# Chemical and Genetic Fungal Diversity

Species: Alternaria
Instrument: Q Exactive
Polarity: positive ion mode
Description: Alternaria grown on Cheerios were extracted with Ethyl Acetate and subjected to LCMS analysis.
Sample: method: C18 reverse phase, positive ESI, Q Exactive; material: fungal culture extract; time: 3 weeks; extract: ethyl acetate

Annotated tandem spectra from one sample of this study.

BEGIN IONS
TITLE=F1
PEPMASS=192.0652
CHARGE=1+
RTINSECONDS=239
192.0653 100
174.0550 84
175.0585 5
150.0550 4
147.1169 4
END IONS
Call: Ion formula C10H10NO3+; adduct and structure open. (p = 1.00).
Peaks:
150.0550: C8H8NO2+
174.0550: C10H8NO2+
192.0653: precursor

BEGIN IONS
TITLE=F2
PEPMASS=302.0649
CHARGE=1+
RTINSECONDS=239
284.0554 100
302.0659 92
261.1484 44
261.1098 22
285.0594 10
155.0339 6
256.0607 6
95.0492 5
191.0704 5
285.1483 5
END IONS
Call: Likely formula C15H11NO6 ([M+H]+, ion C15H12NO6+). (p = 0.92).
Peaks:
95.0492: C6H7O+
155.0339: C7H7O4+
256.0607: C14H10NO4+
284.0554: C15H10NO5+
302.0659: precursor

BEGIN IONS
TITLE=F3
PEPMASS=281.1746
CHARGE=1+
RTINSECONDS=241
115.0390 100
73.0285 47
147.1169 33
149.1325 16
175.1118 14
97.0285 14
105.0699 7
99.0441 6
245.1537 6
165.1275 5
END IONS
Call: Likely formula C16H24O4 ([M+H]+, ion C16H25O4+). (p = 0.92).
Peaks:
73.0285: C3H5O2+
97.0285: C5H5O2+
99.0441: C5H7O2+
105.0699: C8H9+
115.0390: C5H7O3+
147.1169: C11H15+
149.1325: C11H17+
165.1275: C11H17O+
175.1118: C12H15O+
245.1537: C16H21O2+

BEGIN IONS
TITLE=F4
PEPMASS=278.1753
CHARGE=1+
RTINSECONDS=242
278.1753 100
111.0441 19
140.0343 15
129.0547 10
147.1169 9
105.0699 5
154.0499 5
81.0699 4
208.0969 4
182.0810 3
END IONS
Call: Ion formula C16H24NO3+; adduct and structure open. (p = 1.00).
Peaks:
81.0699: C6H9+
105.0699: C8H9+
111.0441: C6H7O2+
129.0547: C6H9O3+
140.0343: C6H6NO3+
147.1169: C11H15+
154.0499: C7H8NO3+
182.0810: C9H12NO3+
208.0969: C11H14NO3+
278.1753: precursor

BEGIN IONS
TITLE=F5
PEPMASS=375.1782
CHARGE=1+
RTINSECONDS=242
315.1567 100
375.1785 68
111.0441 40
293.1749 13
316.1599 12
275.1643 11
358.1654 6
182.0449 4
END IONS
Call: Likely formula C19H28O6 ([M+Na]+, ion C19H28NaO6+). (p = 0.97).
Peaks:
111.0441: C6H7O2+
275.1643: C17H23O3+
293.1749: C17H25O4+
315.1567: C17H24NaO4+
375.1785: precursor
Candidates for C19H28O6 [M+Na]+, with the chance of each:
CC(=O)OCC12OC3C=C(C)C(O)CC3(C)C1(C)CCC2OC(C)=O 0.08
C=CC(C)C(=O)C=C(CCC(=C)COC(C)=O)C(C)(O)COC(C)=O 0.03
something else 0.89

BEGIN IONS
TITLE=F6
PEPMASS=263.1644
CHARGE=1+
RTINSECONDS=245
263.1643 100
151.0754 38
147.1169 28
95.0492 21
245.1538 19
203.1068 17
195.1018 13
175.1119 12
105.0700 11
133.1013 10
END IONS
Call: Ion formula C16H23O3+; adduct and structure open. (p = 1.00).
Peaks:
95.0492: C6H7O+
105.0700: C8H9+
133.1013: C10H13+
147.1169: C11H15+
151.0754: C9H11O2+
175.1119: C12H15O+
195.1018: C11H15O3+
203.1068: C13H15O2+
245.1538: C16H21O2+
263.1643: precursor

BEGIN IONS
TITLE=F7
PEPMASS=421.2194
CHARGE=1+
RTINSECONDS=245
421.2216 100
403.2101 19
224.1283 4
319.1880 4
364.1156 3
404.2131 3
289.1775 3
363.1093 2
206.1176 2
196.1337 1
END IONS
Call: Likely formula C21H34O7 ([M+Na]+, ion C21H34NaO7+). (p = 0.95).
Peaks:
289.1775: C16H26NaO3+
319.1880: C17H28NaO4+
403.2101: C21H32NaO6+
421.2216: precursor

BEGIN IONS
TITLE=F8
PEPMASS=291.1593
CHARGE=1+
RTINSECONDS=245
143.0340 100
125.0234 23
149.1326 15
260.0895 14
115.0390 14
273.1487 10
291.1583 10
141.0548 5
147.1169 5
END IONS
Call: Ion formula C17H23O4+; adduct and structure open. (p = 0.99).
Peaks:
115.0390: C5H7O3+
125.0234: C6H5O3+
141.0548: C7H9O3+
143.0340: C6H7O4+
147.1169: C11H15+
149.1326: C11H17+
273.1487: C17H21O3+
291.1583: precursor

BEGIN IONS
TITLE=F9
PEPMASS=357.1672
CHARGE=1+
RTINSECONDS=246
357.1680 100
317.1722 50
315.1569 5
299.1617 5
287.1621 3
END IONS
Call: Ion formula C19H26NaO5+; adduct and structure open. This ion alone may not settle the call. (p = 0.96).
Peaks:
287.1621: C16H24NaO3+
299.1617: C17H24NaO3+
315.1569: C17H24NaO4+
357.1680: precursor

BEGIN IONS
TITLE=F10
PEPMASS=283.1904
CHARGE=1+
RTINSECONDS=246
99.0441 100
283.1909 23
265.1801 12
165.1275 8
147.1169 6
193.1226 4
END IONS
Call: Likely formula C16H26O4 ([M+H]+, ion C16H27O4+). (p = 0.81).
Peaks:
99.0441: C5H7O2+
147.1169: C11H15+
165.1275: C11H17O+
193.1226: C12H17O2+
265.1801: C16H25O3+
283.1909: precursor

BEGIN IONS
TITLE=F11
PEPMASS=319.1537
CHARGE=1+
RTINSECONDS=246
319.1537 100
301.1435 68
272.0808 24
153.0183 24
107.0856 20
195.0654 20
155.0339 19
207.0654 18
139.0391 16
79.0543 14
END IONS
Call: Likely formula C18H22O5 ([M+H]+, ion C18H23O5+). (p = 0.91).
Peaks:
79.0543: C6H7+
107.0856: C8H11+
139.0391: C7H7O3+
153.0183: C7H5O4+
155.0339: C7H7O4+
195.0654: C10H11O4+
207.0654: C11H11O4+
301.1435: C18H21O4+
319.1537: precursor

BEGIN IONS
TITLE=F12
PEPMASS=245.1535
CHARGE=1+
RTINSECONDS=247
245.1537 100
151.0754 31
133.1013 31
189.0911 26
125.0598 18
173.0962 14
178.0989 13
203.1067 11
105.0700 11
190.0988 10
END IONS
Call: Ion formula C16H21O2+; adduct and structure open. (p = 0.99).
Peaks:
105.0700: C8H9+
125.0598: C7H9O2+
133.1013: C10H13+
151.0754: C9H11O2+
173.0962: C12H13O+
178.0989: C11H14O2+•
189.0911: C12H13O2+
190.0988: C12H14O2+•
203.1067: C13H15O2+
245.1537: precursor

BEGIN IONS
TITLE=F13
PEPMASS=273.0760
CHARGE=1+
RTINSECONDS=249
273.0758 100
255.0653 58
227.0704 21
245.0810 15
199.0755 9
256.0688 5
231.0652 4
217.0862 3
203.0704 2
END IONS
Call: Ion formula C15H13O5+; adduct and structure open. (p = 1.00).
Peaks:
199.0755: C13H11O2+
203.0704: C12H11O3+
217.0862: C13H13O3+
227.0704: C14H11O3+
231.0652: C13H11O4+
245.0810: C14H13O4+
255.0653: C15H11O4+
273.0758: precursor

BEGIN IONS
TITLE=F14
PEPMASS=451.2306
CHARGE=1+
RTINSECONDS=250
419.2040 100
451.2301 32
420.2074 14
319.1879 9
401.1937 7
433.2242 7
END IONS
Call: Likely formula C22H36O8 ([M+Na]+, ion C22H36NaO8+). (p = 0.98).
Peaks:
319.1879: C17H28NaO4+
419.2040: C21H32NaO7+
451.2301: precursor

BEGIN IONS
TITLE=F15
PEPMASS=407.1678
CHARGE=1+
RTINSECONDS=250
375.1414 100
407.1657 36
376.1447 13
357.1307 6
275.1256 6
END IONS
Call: Likely formula C19H28O8 ([M+Na]+, ion C19H28NaO8+). (p = 0.98).
Peaks:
275.1256: C14H20NaO4+
375.1414: C18H24NaO7+
407.1657: precursor

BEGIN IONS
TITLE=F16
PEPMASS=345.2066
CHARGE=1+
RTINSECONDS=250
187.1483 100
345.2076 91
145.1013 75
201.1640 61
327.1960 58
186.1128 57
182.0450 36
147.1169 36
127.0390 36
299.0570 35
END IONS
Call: Ion formula C21H29O4+; adduct and structure open. (p = 1.00).
Peaks:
127.0390: C6H7O3+
145.1013: C11H13+
147.1169: C11H15+
187.1483: C14H19+
201.1640: C15H21+
327.1960: C21H27O3+
345.2076: precursor

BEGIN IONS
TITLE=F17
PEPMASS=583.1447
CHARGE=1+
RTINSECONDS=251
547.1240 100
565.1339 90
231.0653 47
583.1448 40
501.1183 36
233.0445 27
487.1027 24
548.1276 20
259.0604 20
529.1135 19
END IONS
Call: Likely formula C29H26O13 ([M+H]+, ion C29H27O13+). (p = 0.93).
Peaks:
231.0653: C13H11O4+
233.0445: C12H9O5+
259.0604: C14H11O5+
487.1027: C27H19O9+
501.1183: C28H21O9+
529.1135: C29H21O10+
547.1240: C29H23O11+
565.1339: C29H25O12+
583.1448: precursor

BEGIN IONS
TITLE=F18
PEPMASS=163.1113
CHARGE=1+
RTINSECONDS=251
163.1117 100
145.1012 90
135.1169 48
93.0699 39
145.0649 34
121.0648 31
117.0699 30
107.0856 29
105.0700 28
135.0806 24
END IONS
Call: Ion formula C11H15O+; adduct and structure open. (p = 1.00).
Peaks:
93.0699: C7H9+
105.0700: C8H9+
107.0856: C8H11+
117.0699: C9H9+
121.0648: C8H9O+
135.0806: C9H11O+
135.1169: C10H15+
145.1012: C11H13+
163.1117: precursor

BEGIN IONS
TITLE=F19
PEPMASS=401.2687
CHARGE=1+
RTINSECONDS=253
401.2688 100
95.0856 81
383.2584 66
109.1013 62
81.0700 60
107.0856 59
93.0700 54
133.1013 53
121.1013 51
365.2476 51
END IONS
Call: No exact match. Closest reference: terpestacin, CC1=CCC2(C)C(=O)C(=O)C(=C(C)CO)C2CCC(C)C(O)CCC(C)=CCC1 ([M+H]+ 403.2843), shifted by -2.0157 (-H2). Formula C25H36O4, [M+H]+. The formula is firmer than the structure.
Peaks:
81.0700: C6H9+
93.0700: C7H9+
95.0856: C7H11+
107.0856: C8H11+
109.1013: C8H13+
121.1013: C9H13+
133.1013: C10H13+
365.2476: C25H33O2+
383.2584: C25H35O3+
401.2688: precursor

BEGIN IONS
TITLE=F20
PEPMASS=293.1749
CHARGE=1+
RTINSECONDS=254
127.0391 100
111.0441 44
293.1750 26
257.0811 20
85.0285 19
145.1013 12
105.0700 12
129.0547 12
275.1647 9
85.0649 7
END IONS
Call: Ion formula C17H25O4+; adduct and structure open. (p = 0.98).
Peaks:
85.0285: C4H5O2+
85.0649: C5H9O+
105.0700: C8H9+
111.0441: C6H7O2+
127.0391: C6H7O3+
129.0547: C6H9O3+
145.1013: C11H13+
275.1647: C17H23O3+
293.1750: precursor
